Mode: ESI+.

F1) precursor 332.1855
strong (>30%): 332.185 [C19H26NO4+ precursor]
medium (5-30%): 182.045 [C8H8NO4+ (loss of C11H18)] 304.191 [C18H26NO3+ (loss of CO)]
weak (<5%): 135.117 [C10H15+ (loss of C9H11NO4)] 163.148 [C12H19+ (loss of C7H7NO4)] 188.055 210.076 [C10H12NO4+ (loss of C9H14)] 289.049 305.081 314.175 [C19H24NO3+ (loss of H2O)]
Annotation: Ion formula C19H26NO4+; adduct and structure open. Estimated probability 0.93. It comes off at 322 s.

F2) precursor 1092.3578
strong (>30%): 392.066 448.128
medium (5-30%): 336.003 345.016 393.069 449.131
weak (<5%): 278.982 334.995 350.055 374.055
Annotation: Unassigned. It comes off at 325 s.

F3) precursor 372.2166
strong (>30%): 138.055 [C7H8NO2+]
medium (5-30%): 140.071 [C7H10NO2+] 182.081 [C9H12NO3+ (loss of C13H18O)] 300.196 [C19H26NO2+ (loss of C3H4O2)] 328.191 [C20H26NO3+ (loss of C2H4O)] 332.186 [C19H26NO4+ (loss of C3H4)] 344.222 [C21H30NO3+ (loss of CO)] 372.216 [C22H30NO4+ precursor]
weak (<5%): 137.133 [C10H17+] 139.058
Annotation: Ion formula C22H30NO4+; adduct and structure open. Estimated probability 0.95. It comes off at 324 s.

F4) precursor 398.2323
strong (>30%): 166.086 [C9H12NO2+] 173.132 [C13H17+] 177.052 188.055 210.112 [C11H16NO3+ (loss of C13H16O)] 245.151 370.237 [C23H32NO3+ (loss of CO)] 398.234 [C24H32NO4+ precursor]
medium (5-30%): 84.044 [C4H6NO+] 227.179 [C17H23+ (loss of C7H9NO4)]
Annotation: Likely formula C24H31NO4 ([M+H]+, ion C24H32NO4+). Estimated probability 0.94. It comes off at 340 s.
Chance of each structure for C24H31NO4 [M+H]+: 0.10 Altercrasin E, CC=CC1C=C2C=CC3CC(C)CCC3C2(C)C(=O)C12C(=O)NC(C(C)O)C2=O; 0.10 CC=CC=CC1C=CC2CC(C)C=CC2C1(C)C(O)=C1C(=O)NC(C(C)O)C1=O (in silico); 0.80 something else

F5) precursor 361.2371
strong (>30%): 95.049 [C6H7O+] 109.101 [C8H13+] 123.044 [C7H7O2+] 147.117 [C11H15+] 155.070 [C8H11O3+] 189.164 [C14H21+ (loss of C8H12O4)] 235.132 [C14H19O3+ (loss of C8H14O)] 343.227 [C22H31O3+ (loss of H2O)]
medium (5-30%): 145.101 [C11H13+] 187.148 [C14H19+ (loss of C8H14O4)]
Annotation: Ion formula C22H33O4+; adduct and structure open. Likely class: Prenol lipids. Estimated probability 1.00. It comes off at 336 s.

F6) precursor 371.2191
strong (>30%): 163.037 [C7H8NaO3+] 371.219 [C21H32NaO4+ precursor]
medium (5-30%): 231.172 [C14H24NaO+ (loss of C7H8O3)]
weak (<5%): 129.055 [C6H9O3+] 138.055 147.065 164.040 182.081 232.176 344.222
Annotation: Likely formula C21H32O4 ([M+Na]+, ion C21H32NaO4+). Estimated probability 0.90. It comes off at 332 s.
Chance of each structure for C21H32O4 [M+Na]+: 0.06 ACTG toxin B, CC(C)=CCC=C(C)C1CCC(C)(O)C1CC1=C(O)CCC(O)C1=O; 0.06 CC(C)=CCCC(C)C1(O)CCC2(C)OC3=C(CC21)C(=O)C(O)CC3; 0.04 Tricycloalternarene I, CC(C)=CCCC(C)(O)C1CCC2(C)OC3=C(CC12)C(=O)C(O)CC3; 0.84 something else

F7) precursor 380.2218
strong (>30%): 380.222 [C24H30NO3+ precursor]
medium (5-30%): 98.024 [C4H4NO2+] 138.055 [C7H8NO2+] 152.071 [C8H10NO2+] 170.081 [C8H12NO3+] 192.102 [C11H14NO2+ (loss of C13H16O)] 211.148 [C16H19+ (loss of C8H11NO3)] 237.164 [C18H21+ (loss of C6H9NO3)] 279.174 [C20H23O+ (loss of C4H7NO2)] 336.196 [C22H26NO2+ (loss of C2H4O)]
Annotation: Ion formula C24H30NO3+; adduct and structure open. Estimated probability 0.97. It comes off at 335 s.

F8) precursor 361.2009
strong (>30%): 123.044 [C7H7O2+] 203.143 [C14H19O+ (loss of C7H10O4)] 325.180 [C21H25O3+ (loss of 2 H2O)] 343.190 [C21H27O4+ (loss of H2O)]
medium (5-30%): 95.049 [C6H7O+] 141.055 [C7H9O3+] 145.101 [C11H13+] 147.117 [C11H15+] 297.185 [C20H25O2+ (loss of CH2O2 + H2O)] 361.201 [C21H29O5+ precursor]
Annotation: Ion formula C21H29O5+; adduct and structure open. Likely class: Prenol lipids. Estimated probability 1.00. It comes off at 317 s.

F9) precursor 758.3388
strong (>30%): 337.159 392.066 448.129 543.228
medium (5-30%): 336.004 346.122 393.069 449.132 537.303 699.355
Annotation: No confident match or formula. It comes off at 329 s.

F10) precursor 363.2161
strong (>30%): 123.044 [C7H7O2+] 223.169 [C14H23O2+ (loss of C7H8O3)] 327.195 [C21H27O3+ (loss of 2 H2O)] 345.206 [C21H29O4+ (loss of H2O)] 363.216 [C21H31O5+ precursor]
medium (5-30%): 81.070 [C6H9+] 95.086 [C7H11+] 205.159 [C14H21O+ (loss of C7H10O4)] 309.185 [C21H25O2+ (loss of 3 H2O)] 321.017
Annotation: Likely formula C21H30O5 ([M+H]+, ion C21H31O5+). Likely class: Prenol lipids. Estimated probability 0.95. It comes off at 333 s.
Chance of each structure for C21H30O5 [M+H]+: 0.08 Tricycloalternarene K, CC(CCCC(C)C1=CCC2(C)OC3=C(CC12)C(=O)CCC3O)C(=O)O; 0.04 CC(CCCC(C)C1=CCC2(C)OC3=C(CC12)C(=O)C(O)CC3)C(=O)O; 0.03 CC(C=O)=CCCC(C)C1=CCC(C)(O)C1CC1=C(O)CCC(O)C1=O; 0.85 something else

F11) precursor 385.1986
strong (>30%): 245.151 [C14H22NaO2+ (loss of C7H8O3)] 385.198 [C21H30NaO5+ precursor]
medium (5-30%): 163.037 [C7H8NaO3+] 345.017
weak (<5%): 95.086 170.045 224.000 246.114 246.154 362.008
Annotation: Ion formula C21H30NaO5+; adduct and structure open. Estimated probability 0.95. It comes off at 328 s.
Chance of each structure for C21H30O5 [M+Na]+: 0.06 Talarolutin A, CC1CC(=O)C2=C(O1)OC1(C)CCC3C(C)(C)C(O)CC(=O)C3(C)C1C2; 0.04 CC1CC(=O)C2=C(O1)OC1(C)CCC3(O)C(C)(C)CCC(=O)C3(C)C1C2; 0.90 something else

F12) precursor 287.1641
strong (>30%): 165.055 [C9H9O3+ (loss of C9H14)] 287.164 [C18H23O3+ precursor]
medium (5-30%): 93.070 [C7H9+ (loss of C11H14O3)] 113.060 [C6H9O2+ (loss of C12H14O)] 133.101 [C10H13+ (loss of C8H10O3)] 139.039 [C7H7O3+ (loss of C11H16)] 205.086 [C12H13O3+ (loss of C6H10)] 209.133 [C16H17+ (loss of C2H6O3)] 231.102 [C14H15O3+ (loss of C4H8)] 232.109 [C14H16O3+•]
Annotation: Ion formula C18H23O3+; adduct and structure open. Estimated probability 0.99. It comes off at 323 s.

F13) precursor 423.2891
strong (>30%): 137.132 [C10H17+] 173.096 [C12H13O+]
medium (5-30%): 81.070 [C6H9+] 95.086 [C7H11+] 107.086 [C8H11+] 121.101 [C9H13+] 179.143 [C12H19O+] 181.159 [C12H21O+] 243.138 [C16H19O2+ (loss of C12H20O)] 423.290 [C28H39O3+ precursor]
Annotation: Best ion formula, uncertain: C28H39O3+. Estimated probability 0.81. It comes off at 324 s.

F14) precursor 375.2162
strong (>30%): 95.049 [C6H7O+] 123.044 [C7H7O2+] 155.070 [C8H11O3+] 203.143 [C14H19O+ (loss of C8H12O4)] 297.185 [C20H25O2+ (loss of C2H6O3)] 314.269 325.180 [C21H25O3+ (loss of CH6O2)] 329.211 [C21H29O3+ (loss of CH2O2)] 357.206 [C22H29O4+ (loss of H2O)] 375.217 [C22H31O5+ precursor]
Annotation: Ion formula C22H31O5+; adduct and structure open. Likely class: Prenol lipids. Estimated probability 0.97. It comes off at 334 s.

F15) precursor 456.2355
strong (>30%): 456.235 [C24H35NNaO6+ precursor]
medium (5-30%): 86.096 [C5H12N+] 142.048 [C4H9NNaO3+] 210.037 [C7H9NNaO5+] 315.032 345.042 357.043 413.105 438.225 [C24H33NNaO5+ (loss of H2O)]
weak (<5%): 412.209 [C22H31NNaO5+ (loss of C2H4O)]
Annotation: Likely formula C24H35NO6 ([M+Na]+, ion C24H35NNaO6+). Estimated probability 0.96. It comes off at 329 s.

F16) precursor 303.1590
strong (>30%): 303.159 [C18H23O4+ precursor]
medium (5-30%): 163.112 [C11H15O+ (loss of C7H8O3)] 181.050 [C9H9O4+ (loss of C9H14)] 248.104 [C14H16O4+•]
weak (<5%): 93.070 [C7H9+] 133.101 [C10H13+ (loss of C8H10O4)] 153.018 [C7H5O4+ (loss of C11H18)] 155.034 [C7H7O4+ (loss of C11H16)] 234.088 [C13H14O4+•] 247.096 [C14H15O4+ (loss of C4H8)]
Annotation: Ion formula C18H23O4+; adduct and structure open. Estimated probability 0.98. It comes off at 333 s.

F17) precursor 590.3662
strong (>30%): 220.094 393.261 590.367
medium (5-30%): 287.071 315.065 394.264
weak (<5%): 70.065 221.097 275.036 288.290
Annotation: Unknown. It comes off at 332 s.

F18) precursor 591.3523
strong (>30%): 269.190 [C19H25O+] 411.289 [C27H39O3+ (loss of C6H12O6)]
medium (5-30%): 85.028 [C4H5O2+] 113.060 [C6H9O2+] 243.065 [C14H11O4+] 270.193 272.068 [C15H12O5+•] 353.247 [C24H33O2+] 412.292 429.300 [C27H41O4+ (loss of C6H10O5)]
Annotation: Likely formula C33H50O9 ([M+H]+, ion C33H51O9+). Likely class: Steroids and steroid derivatives. Estimated probability 0.96. It comes off at 316 s.

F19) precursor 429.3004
strong (>30%): 269.190 [C19H25O+ (loss of C8H16O3)] 411.289 [C27H39O3+ (loss of H2O)] 429.300 [C27H41O4+ precursor]
medium (5-30%): 85.065 [C5H9O+] 97.065 [C6H9O+] 113.060 [C6H9O2+] 251.180 [C19H23+ (loss of C8H18O4)] 270.193 353.247 [C24H33O2+ (loss of C3H8O2)] 412.291
Annotation: Ion formula C27H41O4+; adduct and structure open. Likely class: Steroids and steroid derivatives. Estimated probability 1.00. It comes off at 316 s.

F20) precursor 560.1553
strong (>30%): 524.134 [C30H22NO8+ (loss of 2 H2O)] 542.145 [C30H24NO9+ (loss of H2O)] 560.155 [C30H26NO10+ precursor]
medium (5-30%): 270.076 [C15H12NO4+] 271.082 287.164 496.139 [C29H22NO7+ (loss of CH2O2 + H2O)] 509.110 [C29H19NO8+•] 525.138 543.153 [C30H25NO9+•]
Annotation: Ion formula C30H26NO10+; adduct and structure open. Likely class: Benzoxazines. Estimated probability 0.98. It comes off at 319 s.

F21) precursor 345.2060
strong (>30%): 95.049 [C6H7O+] 123.044 [C7H7O2+] 141.055 [C7H9O3+] 145.101 [C11H13+] 147.117 [C11H15+ (loss of C10H14O4)] 187.148 [C14H19+ (loss of C7H10O4)] 224.000 287.164 [C18H23O3+ (loss of C3H6O)] 327.195 [C21H27O3+ (loss of H2O)] 345.205 [C21H29O4+ precursor]
Annotation: Ion formula C21H29O4+; adduct and structure open. Estimated probability 1.00. It comes off at 339 s.

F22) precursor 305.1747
strong (>30%): 165.055 [C9H9O3+ (loss of C9H16O)] 287.164 [C18H23O3+ (loss of H2O)]
medium (5-30%): 139.039 [C7H7O3+ (loss of C11H18O)] 231.102 [C14H15O3+ (loss of C4H10O)] 232.109 288.168
weak (<5%): 113.060 133.101 [C10H13+ (loss of C8H12O4)] 205.086 [C12H13O3+ (loss of C6H12O)] 209.133
Annotation: Likely formula C18H24O4 ([M+H]+, ion C18H25O4+). Estimated probability 0.97. It comes off at 319 s.
Chance of each structure for C18H24O4 [M+H]+: 0.06 solanapyrone E, COc1cc(C2C(C)C=CC3CCCCC32)oc(=O)c1CO; 0.06 prosolanapyrone II, CC=CC=CCCCCC=Cc1cc(OC)c(CO)c(=O)o1; 0.88 something else

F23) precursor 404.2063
strong (>30%): 81.070 [C6H9+] 95.086 [C7H11+] 121.101 [C9H13+] 152.034 [C7H6NO3+] 152.070 [C8H10NO2+] 170.081 [C8H12NO3+] 178.050 [C9H8NO3+] 196.061 [C9H10NO4+] 358.201 [C21H28NO4+ (loss of CH2O2)] 386.196 [C22H28NO5+ (loss of H2O)]
Annotation: Likely formula C22H29NO6 ([M+H]+, ion C22H30NO6+). Estimated probability 0.98. It comes off at 337 s.

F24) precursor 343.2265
strong (>30%): 109.101 [C8H13+]
medium (5-30%): 67.054 [C5H7+] 95.049 [C6H7O+] 123.044 [C7H7O2+] 147.117 [C11H15+ (loss of C11H16O3)] 155.070 [C8H11O3+ (loss of C14H20)] 187.148 [C14H19+ (loss of C8H12O3)] 189.164 [C14H21+ (loss of C8H10O3)] 261.148 [C16H21O3+ (loss of C6H10)] 343.228 [C22H31O3+ precursor]
Annotation: Ion formula C22H31O3+; adduct and structure open. Likely class: Prenol lipids. Estimated probability 1.00. It comes off at 334 s.

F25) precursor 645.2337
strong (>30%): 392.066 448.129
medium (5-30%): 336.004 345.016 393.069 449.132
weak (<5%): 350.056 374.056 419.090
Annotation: Unassigned. It comes off at 319 s.

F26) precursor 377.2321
strong (>30%): 95.049 [C6H7O+] 123.044 [C7H7O2+] 155.070 [C8H11O3+] 205.159 [C14H21O+ (loss of C8H12O4)] 223.169 [C14H23O2+ (loss of C8H10O3)] 309.185 [C21H25O2+ (loss of CH8O3)] 327.195 [C21H27O3+ (loss of CH6O2)] 359.221 [C22H31O4+ (loss of H2O)] 377.232 [C22H33O5+ precursor]
medium (5-30%): 95.085 [C7H11+]
Annotation: Ion formula C22H33O5+; adduct and structure open. Likely class: Prenol lipids. Estimated probability 1.00. It comes off at 339 s.

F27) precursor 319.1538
strong (>30%): 301.143 [C18H21O4+ (loss of H2O)] 319.154 [C18H23O5+ precursor]
medium (5-30%): 179.034 [C9H7O4+ (loss of C9H16O)] 197.044 [C9H9O5+ (loss of C9H14)] 246.089 [C14H14O4+•] 257.154 [C17H21O2+ (loss of CH2O3)]
weak (<5%): 153.018 [C7H5O4+ (loss of C11H18O)] 229.159 [C16H21O+ (loss of C2H2O4)] 245.081 [C14H13O4+ (loss of C4H10O)] 302.147
Annotation: Ion formula C18H23O5+; adduct and structure open. Estimated probability 0.99. It comes off at 337 s.

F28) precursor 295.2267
strong (>30%): 67.054 [C5H7+] 81.070 [C6H9+] 93.070 [C7H9+] 95.086 [C7H11+] 107.086 [C8H11+ (loss of C10H20O3)] 109.101 [C8H13+ (loss of C10H18O3)] 121.101 [C9H13+ (loss of C9H18O3)] 133.101 [C10H13+ (loss of C8H18O3)] 147.117 [C11H15+ (loss of C7H16O3)] 277.216 [C18H29O2+ (loss of H2O)]
Annotation: Ion formula C18H31O3+; adduct and structure open. Estimated probability 1.00. It comes off at 323 s.

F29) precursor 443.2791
strong (>30%): 407.258 [C27H35O3+ (loss of 2 H2O)] 425.268 [C27H37O4+ (loss of H2O)] 443.279 [C27H39O5+ precursor]
medium (5-30%): 85.065 [C5H9O+] 217.159 [C15H21O+] 265.159 [C19H21O+ (loss of C8H18O4)] 283.170 [C19H23O2+ (loss of C8H16O3)] 311.200 [C21H27O2+ (loss of C6H12O3)] 389.247 [C27H33O2+ (loss of 3 H2O)] 408.261
Annotation: Ion formula C27H39O5+; adduct and structure open. Estimated probability 1.00. It comes off at 331 s.

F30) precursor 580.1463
strong (>30%): 259.060 [C14H11O5+] 287.055 [C15H11O6+] 471.107 [C27H19O8+ (loss of C2H7NO4)] 527.097 [C29H19O10+ (loss of 2 H2O + NH3)] 545.108 [C29H21O11+ (loss of H2O + NH3)]
medium (5-30%): 481.092 [C28H17O8+ (loss of CH9NO4)] 499.102 [C28H19O9+ (loss of CH7NO3)] 501.117 [C28H21O9+ (loss of CH5NO3)] 509.087 [C29H17O9+ (loss of H9NO3)] 528.101
Annotation: Likely formula C29H22O12 ([M+NH4]+, ion C29H26NO12+). Estimated probability 0.99. It comes off at 337 s.

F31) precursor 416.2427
strong (>30%): 74.060 [C3H8NO+] 102.055 [C4H8NO2+] 120.066 [C4H10NO3+] 135.044 [C8H7O2+] 213.164 [C16H21+] 251.179 [C19H23+ (loss of C5H11NO5)] 271.206 [C19H27O+ (loss of C5H7NO4)] 416.244 [C24H34NO5+ precursor]
medium (5-30%): 188.055 [C7H10NO5+] 398.232 [C24H32NO4+ (loss of H2O)]
Annotation: Ion formula C24H34NO5+; adduct and structure open. Estimated probability 0.99. It comes off at 323 s.

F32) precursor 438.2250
strong (>30%): 394.198 [C22H29NNaO4+ (loss of C2H4O)] 438.224 [C24H33NNaO5+ precursor]
medium (5-30%): 395.202
Annotation: Likely formula C24H33NO5 ([M+Na]+, ion C24H33NNaO5+). Estimated probability 0.96. It comes off at 327 s.

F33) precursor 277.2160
strong (>30%): 277.216 [C18H29O2+ precursor]
medium (5-30%): 81.070 [C6H9+ (loss of C12H20O2)] 93.070 [C7H9+ (loss of C11H20O2)] 121.101 [C9H13+ (loss of C9H16O2)] 133.101 [C10H13+ (loss of C8H16O2)] 147.117 [C11H15+ (loss of C7H14O2)] 207.138 [C13H19O2+ (loss of C5H10)] 217.195 [C16H25+ (loss of C2H4O2)] 235.988 259.206 [C18H27O+ (loss of H2O)]
Annotation: Ion formula C18H29O2+; adduct and structure open. Likely class: Fatty Acyls. Estimated probability 1.00. It comes off at 323 s.

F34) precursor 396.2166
strong (>30%): 352.190 [C22H26NO3+ (loss of C2H4O)] 396.216 [C24H30NO4+ precursor]
medium (5-30%): 81.070 [C6H9+] 177.088 211.148 [C16H19+ (loss of C8H11NO4)] 277.159 [C20H21O+ (loss of C4H9NO3)] 295.169 [C20H23O2+ (loss of C4H7NO2)] 310.180 [C20H24NO2+ (loss of C4H6O2)] 353.193 354.206 [C22H28NO3+ (loss of C2H2O)]
Annotation: Ion formula C24H30NO4+; adduct and structure open. Estimated probability 0.99. It comes off at 329 s.

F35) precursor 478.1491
strong (>30%): 396.086 [C24H14NO5+ (loss of C2H10O3)] 410.102 [C25H16NO5+ (loss of CH8O3)] 428.113 [C25H18NO6+ (loss of CH6O2)] 429.118 460.145 478.152 [C26H24NO8+ precursor]
medium (5-30%): 400.118 [C24H18NO5+ (loss of C2H6O3)] 411.108 442.133 461.148
Annotation: Likely formula C26H23NO8 ([M+H]+, ion C26H24NO8+). Estimated probability 0.96. It comes off at 326 s.

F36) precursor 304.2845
strong (>30%): 113.060 [C6H9O2+ (loss of C11H29NO)] 304.284 [C17H38NO3+ precursor]
medium (5-30%): 74.060 [C3H8NO+] 122.081 [C4H12NO3+ (loss of C13H26)] 256.263 [C16H34NO+ (loss of CH4O2)]
weak (<5%): 56.050 [C3H6N+] 58.065 [C3H8N+] 88.076 [C4H10NO+] 249.108 287.165
Annotation: Ion formula C17H38NO3+; adduct and structure open. Likely class: Organonitrogen compounds. Estimated probability 0.99. It comes off at 338 s.

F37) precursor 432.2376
strong (>30%): 74.060 [C3H8NO+] 102.055 [C4H8NO2+] 120.066 [C4H10NO3+] 267.174 [C19H23O+ (loss of C5H11NO5)] 285.185 [C19H25O2+ (loss of C5H9NO4)] 392.066 414.227 [C24H32NO5+ (loss of H2O)]
medium (5-30%): 249.164 [C19H21+ (loss of C5H13NO6)] 313.180 [C20H25O3+ (loss of C4H9NO3)] 336.004
Annotation: Ion formula C24H34NO6+; adduct and structure open. Estimated probability 1.00. It comes off at 328 s.

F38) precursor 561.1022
strong (>30%): 481.092 [C28H17O8+ (loss of CH4O4)] 497.087 [C28H17O9+ (loss of CH2O2 + H2O)] 543.093 [C29H19O11+ (loss of H2O)] 561.102 [C29H21O12+ precursor]
medium (5-30%): 245.044 [C13H9O5+] 273.039 [C14H9O6+] 285.039 [C15H9O6+] 499.103 [C28H19O9+ (loss of CH2O3)] 515.097 [C28H19O10+ (loss of CH2O2)] 525.082 [C29H17O10+ (loss of 2 H2O)]
Annotation: Ion formula C29H21O12+; adduct and structure open. Estimated probability 0.99. It comes off at 337 s.

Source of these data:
Organism: Alternaria
Instrument: Q Exactive
Study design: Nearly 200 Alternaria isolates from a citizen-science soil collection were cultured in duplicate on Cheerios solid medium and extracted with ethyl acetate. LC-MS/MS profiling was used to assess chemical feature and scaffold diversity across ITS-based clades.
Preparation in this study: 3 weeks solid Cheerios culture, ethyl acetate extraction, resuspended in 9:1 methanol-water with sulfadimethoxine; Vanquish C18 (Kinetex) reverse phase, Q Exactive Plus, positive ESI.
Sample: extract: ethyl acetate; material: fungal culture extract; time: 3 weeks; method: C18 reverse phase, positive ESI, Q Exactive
Dataset: Chemical and Genetic Fungal Diversity
